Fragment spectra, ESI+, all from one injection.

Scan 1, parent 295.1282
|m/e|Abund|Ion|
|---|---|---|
|95.0827|6||
|103.0498|19|C3H7N2O2+|
|120.0544|9||
|120.0803|100|C8H10N+|
|130.0575|6||
|131.0465|8|C4H7N2O3+|
|136.0781|7||
|149.1352|6||
|166.0703|7|C5H12NO5+|
|186.0610|7||
|186.0927|30|C12H12NO+|
|187.0943|6||
|232.0486|6||
|232.0959|18|C13H14NO3+ (CH5NO2 lost)|
Result: Likely formula C14H18N2O5 ([M+H]+, ion C14H19N2O5+). Class: Carboxylic acids and derivatives. Confidence 0.95. Eluted at 1.9 min.
Possible structures for C14H18N2O5 [M+H]+ (probability): Glutamylphenylalanine, NC(CCC(=O)NC(Cc1ccccc1)C(=O)O)C(=O)O, p=34%; something else, p=66%

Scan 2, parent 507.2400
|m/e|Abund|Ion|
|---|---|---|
|116.0727|5||
|152.0324|12|C5H7NNaO3+|
|166.0589|7|C5H9N3NaO2+|
|213.1124|5||
|235.1003|7||
|245.1161|13||
|263.1417|14||
|265.0641|11||
|265.1151|100||
|266.1034|7|C13H16NO5+|
|267.1277|13|C8H19N4O6+|
|279.0846|9||
|280.1237|5||
|306.1372|6||
Result: The ion is C22H36N4NaO8+. Another ion of the same compound would help confirm this. Confidence 0.95. Eluted at 2.5 min.

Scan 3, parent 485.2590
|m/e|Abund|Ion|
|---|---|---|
|129.0695|8|C10H9+|
|132.1027|47|C6H14NO2+|
|187.1104|5||
|197.1280|100|C10H17N2O2+|
|198.1328|21||
|225.1208|8|C6H17N4O5+|
|243.1340|58|C11H19N2O4+|
|244.1390|8||
|245.1890|4|C17H25O+|
Result: The ion is C22H37N4O8+. Confidence 0.98. Eluted at 2.5 min.

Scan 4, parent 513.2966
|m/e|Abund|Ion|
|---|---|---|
|126.0233|36|C2H8NO3S+|
|169.0979|18|C8H13N2O2+|
|177.1260|20|C12H17O+|
|197.1288|22|C10H17N2O2+|
|208.0646|22|C7H14NO4S+|
|211.1467|19|C16H19+|
|335.2361|38||
|352.2622|29|C24H34NO+|
|353.2476|24||
|370.2714|48||
|388.2857|25||
|460.2507|27|C26H38NO4S+ (2 H2O + NH3 lost)|
|495.2874|51|C26H43N2O5S+ (H2O lost)|
|513.2999|100|C26H45N2O6S+ (precursor)|
Result: The ion is C26H45N2O6S+. Class: Steroids and steroid derivatives. Confidence 0.96. Eluted at 3.5 min.

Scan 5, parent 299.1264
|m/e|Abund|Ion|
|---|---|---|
|103.0557|8|C8H7+|
|105.0747|6||
|107.0504|100|C7H7O+|
|108.0520|9||
|117.0716|8|C9H9+|
|121.0668|8||
|133.0660|73|C9H9O+|
|134.0667|12||
|145.0640|24|C10H9O+|
|159.0833|9||
|217.0949|7||
|220.0916|7||
|245.0946|9|C18H13O+ (3 H2O lost)|
|263.0995|6||
Result: Enterolactone, O=C1OCC(Cc2cccc(O)c2)C1Cc1cccc(O)c1 or a close isomer (C18H18O4, [M+H]+). Class: Furanoid lignans. Confidence 0.95. Eluted at 4.3 min.
Possible structures for C18H18O4 [M+H]+ (probability): Enterolactone, O=C1OCC(Cc2cccc(O)c2)C1Cc1cccc(O)c1, p=43%; something else, p=57%

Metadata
Source given for the study: animalia
MS platform: maXis
Preparation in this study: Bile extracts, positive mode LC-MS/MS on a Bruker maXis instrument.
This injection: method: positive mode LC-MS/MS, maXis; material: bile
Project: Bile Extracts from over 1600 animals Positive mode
Keywords: Bile Acids, Animals, Bile Salts
Accession: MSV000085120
